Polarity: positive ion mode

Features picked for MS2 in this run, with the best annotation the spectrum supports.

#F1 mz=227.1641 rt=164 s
85.0641   72 C5H9O+
93.0681   65
97.0623   66
99.0445   66 C5H7O2+
99.0792   90 C6H11O+
109.1002   526 C8H13+
110.1037   66
121.1008   113 C9H13+
123.0796   277 C8H11O+
123.1140   74
125.0971   68
127.0734   140
127.1107   689 C8H15O+
128.1148   63
137.0950   84 C9H13O+ (C4H10O2 lost)
149.1332   150
151.1106   439 C10H15O+ (C3H8O2 lost)
167.1424   121 C11H19O+ (C2H4O2 lost)
169.1212   222 C10H17O2+ (C3H6O lost)
191.1427   261 C13H19O+ (2 H2O lost)
209.1530   999 C13H21O2+ (H2O lost)
227.1634   394 C13H23O3+ precursor
Assignment: Likely formula C13H22O3 ([M+H]+, ion C13H23O3+).
Candidates for C13H22O3 [M+H]+, with the chance of each: 6,6-dimethyl-2,5,10-undecanetrione, CC(=O)CCCC(C)(C)C(=O)CCC(C)=O, p=0.19; none of these, p=0.81

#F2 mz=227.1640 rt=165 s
85.0633   87
93.0705   61 C7H9+
99.0423   66
99.0793   92 C6H11O+
109.1005   641 C8H13+
110.1038   87
121.1003   87 C9H13+
123.0793   309 C8H11O+
127.0774   82
127.1110   999 C8H15O+
133.1014   171 C10H13+ (C3H10O3 lost)
135.0797   79
149.1325   287 C11H17+ (C2H6O3 lost)
151.1109   418 C10H15O+ (C3H8O2 lost)
153.0894   71
167.1439   103
169.1236   112
173.1328   73 C13H17+ (3 H2O lost)
191.1431   315 C13H19O+ (2 H2O lost)
209.1530   993 C13H21O2+ (H2O lost)
210.1561   128
227.1641   413 C13H23O3+ precursor
Assignment: Likely formula C13H22O3 ([M+H]+, ion C13H23O3+).
Candidates for C13H22O3 [M+H]+, with the chance of each: 6,6-dimethyl-2,5,10-undecanetrione, CC(=O)CCCC(C)(C)C(=O)CCC(C)=O, p=0.19; none of these, p=0.81

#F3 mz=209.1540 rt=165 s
93.0699   80 C7H9+
95.0851   87 C7H11+
99.0439   158 C5H7O2+
107.0816   98
109.0657   78
109.1011   181 C8H13+
119.0849   95 C9H11+ (C4H10O2 lost)
123.0795   522 C8H11O+ (C5H10O lost)
125.0565   71
127.0744   85 C7H11O2+ (C6H10 lost)
127.1112   101 C8H15O+ (C5H6O lost)
133.0996   186
149.1307   104
150.0926   83
151.0696   217
151.1121   506 C10H15O+ (C3H6O lost)
160.0698   71
163.1091   69
167.1425   110 C11H19O+ (C2H2O lost)
168.1419   69
191.1457   214
209.1532   999 C13H21O2+ precursor
Assignment: Composition C13H21O2+; not identified further.
Candidates for C13H20O2 [M+H]+, with the chance of each: CC(=O)C=CC12OC1(C)CCCC2(C)C, p=0.33; hydroxy-beta-ionone, CC(=O)C=CC1=C(C)CC(O)CC1(C)C, p=0.05; Nectriatone C, CC(=O)C=CC1(C)C(C)CCC(=O)C1C, p=0.04; none of these, p=0.58

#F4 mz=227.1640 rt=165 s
99.0434   74 C5H7O2+
99.0797   52 C6H11O+
109.1004   574 C8H13+
110.1034   52
119.0846   44 C9H11+
121.1000   55 C9H13+
123.0787   251
125.0950   56 C8H13O+
127.0751   78 C7H11O2+
127.1110   999 C8H15O+
128.1132   43
133.0997   86
139.1107   41 C9H15O+ (C4H8O2 lost)
149.1315   145 C11H17+ (C2H6O3 lost)
151.1118   341 C10H15O+ (C3H8O2 lost)
167.1432   166 C11H19O+ (C2H4O2 lost)
169.1225   123 C10H17O2+ (C3H6O lost)
173.1326   86 C13H17+ (3 H2O lost)
191.1431   231 C13H19O+ (2 H2O lost)
209.1531   958 C13H21O2+ (H2O lost)
210.1563   113
227.1641   470 C13H23O3+ precursor
Assignment: Likely formula C13H22O3 ([M+H]+, ion C13H23O3+).
Candidates for C13H22O3 [M+H]+, with the chance of each: 6,6-dimethyl-2,5,10-undecanetrione, CC(=O)CCCC(C)(C)C(=O)CCC(C)=O, p=0.19; none of these, p=0.81

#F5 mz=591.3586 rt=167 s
87.0435   46 C4H7O2+
89.0587   551 C4H9O2+
90.0629   40
131.0712   49
133.0845   679 C6H13O3+
134.0901   89
175.0968   54 C8H15O4+
177.1122   474 C8H17O4+
221.1381   186 C10H21O5+
222.1437   34
265.1631   127 C12H25O6+
267.1570   79
283.1740   40 C12H27O7+
309.1892   84 C14H29O7+
351.1783   37
353.2163   57 C16H33O8+
371.2274   34 C16H35O9+
441.2664   54 C20H41O10+
503.3084   38
547.3293   46 C24H51O13+ (C2H4O lost)
573.3491   35
591.3582   999 C26H55O14+ precursor
Assignment: C26H54O14, seen as [M+H]+; assigned to HO-PEG13-OH, OCCOCCOCCOCCOCCOCCOCCOCCOCCOCCOCCOCCOCCO.
Candidates for C26H54O14 [M+H]+, with the chance of each: HO-PEG13-OH, OCCOCCOCCOCCOCCOCCOCCOCCOCCOCCOCCOCCOCCO, p=0.91; none of these, p=0.09

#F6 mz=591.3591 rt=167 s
87.0433   92 C4H7O2+
89.0582   537
131.0690   54 C6H11O3+
133.0854   792 C6H13O3+
175.0950   61 C8H15O4+
177.1115   386 C8H17O4+
178.1162   50
221.1387   156
265.1642   78 C12H25O6+
267.1552   107
283.1793   26
309.1911   93 C14H29O7+
325.1983   27
349.1629   32
351.1764   49
353.2159   38 C16H33O8+
371.2286   34
441.2719   38
503.3040   35 C22H47O12+ (C4H8O2 lost)
547.3293   32 C24H51O13+ (C2H4O lost)
569.0594   26
591.3594   999 C26H55O14+ precursor
Assignment: C26H54O14, seen as [M+H]+; assigned to HO-PEG13-OH, OCCOCCOCCOCCOCCOCCOCCOCCOCCOCCOCCOCCOCCO. Likely class: Organooxygen compounds.
Candidates for C26H54O14 [M+H]+, with the chance of each: HO-PEG13-OH, OCCOCCOCCOCCOCCOCCOCCOCCOCCOCCOCCOCCOCCO, p=0.91; none of these, p=0.09

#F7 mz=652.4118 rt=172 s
89.0589   194 C4H9O2+
90.0628   17
133.0874   119
177.1113   58 C8H17O4+
181.0487   20 C9H9O4+
191.1420   18 C13H19O+
209.1526   20 C13H21O2+
221.1358   36
265.1602   31
283.1462   23 C22H19+
307.1465   29 C24H19+
309.1655   25
351.1787   39 C19H27O6+
353.2022   25
365.1949   32
367.2110   42
369.2233   33
393.1851   37
635.3846   300 C28H59O15+ (NH3 lost)
636.3875   92
637.3927   44
652.4119   999 C28H62NO15+ precursor
Assignment: Composition C28H62NO15+; not identified further. Likely class: Organooxygen compounds.

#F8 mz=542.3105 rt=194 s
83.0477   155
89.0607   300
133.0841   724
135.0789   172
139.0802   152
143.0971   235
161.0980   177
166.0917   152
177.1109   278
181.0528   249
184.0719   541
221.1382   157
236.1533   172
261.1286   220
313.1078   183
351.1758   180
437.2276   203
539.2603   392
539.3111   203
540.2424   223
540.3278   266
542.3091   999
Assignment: Unassigned.

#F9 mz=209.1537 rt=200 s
93.0691   37 C7H9+
99.0434   97 C5H7O2+
107.0842   126
109.1025   35
119.0847   60 C9H11+ (C4H10O2 lost)
121.0999   42 C9H13+ (C4H8O2 lost)
123.0798   46 C8H11O+ (C5H10O lost)
124.0839   40
127.0746   47 C7H11O2+ (C6H10 lost)
127.1101   33
133.1010   53 C10H13+ (C3H8O2 lost)
141.0906   33 C8H13O2+ (C5H8 lost)
149.0597   43
149.0860   38
149.1340   62
151.1093   45
153.0898   81 C9H13O2+ (C4H8 lost)
165.1272   325 C11H17O+ (C2H4O lost)
166.1333   37
191.1424   90 C13H19O+ (H2O lost)
193.1166   37
209.1533   999 C13H21O2+ precursor
Assignment: Composition C13H21O2+; not identified further.
Candidates for C13H20O2 [M+H]+, with the chance of each: CC(=O)C=CC12OC1(C)CCCC2(C)C, p=0.33; CC1CC=C2C(C)(C)CC(=O)CC2(C)O1, p=0.09; CC1CC2OC23C(C)(C)CC=CC3(C)O1, p=0.04; none of these, p=0.54

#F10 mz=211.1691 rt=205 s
83.0852   151 C6H11+
95.0844   231 C7H11+
107.0850   148 C8H11+
109.0633   180
109.1005   975 C8H13+
113.0948   86 C7H13O+ (C6H10O lost)
119.0856   278
123.0792   186 C8H11O+ (C5H12O lost)
123.1166   136 C9H15+ (C4H8O2 lost)
133.1037   134
135.0827   81
135.1161   999 C10H15+ (C3H8O2 lost)
136.1236   77
137.0961   231 C9H13O+ (C4H10O lost)
149.1316   118 C11H17+ (C2H6O2 lost)
151.1106   181 C10H15O+ (C3H8O lost)
151.1493   319
152.1471   72
175.1483   565 C13H19+ (2 H2O lost)
192.1535   98
193.1576   869 C13H21O+ (H2O lost)
211.1691   686 C13H23O2+ precursor
Assignment: Composition C13H23O2+; not identified further.

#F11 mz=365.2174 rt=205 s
89.0590   38
107.0859   40 C8H11+
125.0931   44
145.0993   27
149.0980   22
151.0740   22
195.1263   50
197.1167   49 C11H17O3+
215.1270   999 C11H19O4+
216.1292   151
259.1537   91 C13H23O5+
303.1832   81
307.1496   23
329.1729   24
347.2056   321 C17H31O7+ (H2O lost)
348.2115   50
349.1981   33
363.1827   112
Assignment: Likely formula C17H32O8 ([M+H]+, ion C17H33O8+).
Candidates for C17H32O8 [M+H]+, with the chance of each: O=C(O)CCCCCCCC(=O)OCCOCCOCCOCCO (in silico), p=0.20; bis[2-(2-hydroxyethoxy)ethyl] nonanedioate, O=C(CCCCCCCC(=O)OCCOCCO)OCCOCCO, p=0.03; none of these, p=0.77

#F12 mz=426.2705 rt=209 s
89.0607   39
97.1020   32
99.0433   32
123.0436   83 C7H7O2+
125.0959   30
133.0841   34
165.0889   37
176.0454   40
195.0977   28
215.1275   999 C11H19O4+
216.1311   134
221.1155   31
239.1536   29
259.1546   77
275.1252   42
287.1261   49
391.2310   307 C19H35O8+ (H2O + NH3 lost)
392.2350   56
409.2432   200 C19H37O9+ (NH3 lost)
410.2436   35
424.2325   57
426.2666   69 C19H40NO9+ precursor
Assignment: Likely formula C19H36O9 ([M+NH4]+, ion C19H40NO9+).
Candidates for C19H36O9 [M+NH4]+, with the chance of each: O=C(O)CCCCCCCC(=O)OCCOCCOCCOCCOCCO (in silico), p=0.19; none of these, p=0.81

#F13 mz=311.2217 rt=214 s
99.0439   205 C5H7O2+
105.0695   198 C8H9+
123.0803   276 C8H11O+
125.0923   175
127.0736   156
127.1112   422 C8H15O+
147.1133   175
149.0953   301 C10H13O+
155.1063   246 C9H15O2+
165.1245   149
175.1487   193
189.1265   159
193.1587   345 C13H21O+
209.1166   296 C12H17O3+
211.1679   999 C13H23O2+
212.1721   325
230.0463   190
275.2014   307
293.2115   850 C18H29O3+ (H2O lost)
294.2121   342
295.1895   313 C17H27O4+ (CH4 lost)
311.2201   223 C18H31O4+ precursor
Assignment: Composition C18H31O4+; not identified further.

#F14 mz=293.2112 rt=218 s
107.0825   119
123.0773   204
127.0724   185
127.1091   261
135.1130   142
149.0955   176 C10H13O+
149.1321   139 C11H17+
155.1067   551 C9H15O2+
156.0853   125
172.1276   128
183.0357   125
183.1281   150
189.1264   170 C13H17O+
193.1542   170
207.1375   255 C13H19O2+ (C5H10O lost)
209.1167   999 C12H17O3+ (C6H12 lost)
211.1689   539 C13H23O2+ (C5H6O lost)
223.1192   125
275.1249   185
275.2009   610 C18H27O2+ (H2O lost)
277.1933   207
293.2076   343 C18H29O3+ precursor
Assignment: Composition C18H29O3+; not identified further.

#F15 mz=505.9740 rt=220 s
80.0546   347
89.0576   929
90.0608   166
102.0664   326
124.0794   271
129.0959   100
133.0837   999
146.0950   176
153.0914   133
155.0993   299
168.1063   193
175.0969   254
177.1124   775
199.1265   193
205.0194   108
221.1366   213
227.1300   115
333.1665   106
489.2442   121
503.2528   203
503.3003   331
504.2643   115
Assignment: No annotation.

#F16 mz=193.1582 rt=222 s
89.0575   53
95.0821   93
105.0637   50
107.0851   128 C8H11+ (C5H10O lost)
113.0974   57
115.0526   53
119.0495   82
120.0920   50
123.1169   50 C9H15+ (C4H6O lost)
125.0991   80
126.0219   72
133.1012   194 C10H13+ (C3H8O lost)
135.1156   999 C10H15+ (C3H6O lost)
136.1196   74
141.9579   74
149.0967   50
166.9859   53
175.1472   625 C13H19+ (H2O lost)
176.1509   86
182.0596   55
183.0781   103
193.1598   358 C13H21O+ precursor
Assignment: Composition C13H21O+; not identified further.
Candidates for C13H20O [M+H]+, with the chance of each: Ionone, CC(=O)C=CC1C(C)=CCCC1(C)C, p=0.44; 1-(3-methyl-6-prop-1-en-2-ylcyclohex-2-en-1-yl)propan-2-one, C=C(C)C1CCC(C)=CC1CC(C)=O, p=0.05; none of these, p=0.51

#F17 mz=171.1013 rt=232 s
79.0532   76 C6H7+ (C3H8O3 lost)
81.0681   62
83.0127   18 C4H3O2+ (C5H12O lost)
83.0482   58 C5H7O+ (C4H8O2 lost)
83.0868   28
85.0636   86 C5H9O+ (C4H6O2 lost)
93.0325   16 C6H5O+ (C3H10O2 lost)
93.0695   127 C7H9+ (C2H6O3 lost)
97.0279   47 C5H5O2+ (C4H10O lost)
97.0999   34 C7H13+ (C2H2O3 lost)
99.0430   301 C5H7O2+ (C4H8O lost)
101.0224   309 C4H5O3+ (C5H10 lost)
107.0490   18 C7H7O+ (C2H8O2 lost)
107.0847   298 C8H11+ (CH2O2 + H2O lost)
111.0437   194 C6H7O2+ (C3H8O lost)
115.0393   44 C5H7O3+ (C4H8 lost)
117.0673   18
125.0964   135 C8H13O+ (CH2O2 lost)
129.0530   23
135.0800   111 C9H11O+ (2 H2O lost)
153.0889   72
171.1008   999 C9H15O3+ precursor
Assignment: Composition C9H15O3+; not identified further.

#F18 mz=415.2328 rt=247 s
81.0691   11 C6H9+
83.0839   28
97.1006   74 C7H13+
107.0829   20
125.0950   126 C8H13O+
126.0987   12
127.1095   9
143.1050   12
153.0882   17
171.1020   65 C9H15O3+
172.1090   14
181.0467   9
189.1106   76 C9H17O4+
190.1149   13
227.1277   132 C12H19O4+
228.1317   12
395.2438   10
397.2222   41 C21H33O7+ (H2O lost)
398.2275   11
399.2266   10
413.2148   12
415.2330   999 C21H35O8+ precursor
Assignment: Composition C21H35O8+; not identified further.

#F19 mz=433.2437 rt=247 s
97.1004   64 C7H13+
125.0951   162 C8H13O+
171.1004   157 C9H15O3+
189.1117   104 C9H17O4+
227.1284   579
228.1308   83
245.1380   999 C12H21O5+
246.1417   111
397.2226   205 C21H33O7+ (2 H2O lost)
398.2259   40
415.2324   467 C21H35O8+ (H2O lost)
416.2360   85
417.2383   27
Assignment: Tentative composition C21H37O9+.

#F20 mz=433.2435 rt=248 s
83.0848   28
97.1005   84 C7H13+
107.0836   41
125.0954   199 C8H13O+
135.0798   23
153.0892   26
171.1018   172 C9H15O3+
189.1107   140 C9H17O4+
227.1278   592 C12H19O4+
228.1295   78
245.1384   999 C12H21O5+
246.1425   122
397.2233   172
398.2260   43
415.2323   544 C21H35O8+ (H2O lost)
416.2371   90
417.2383   28
417.2634   21
431.2448   30
Assignment: Tentative composition C21H37O9+.
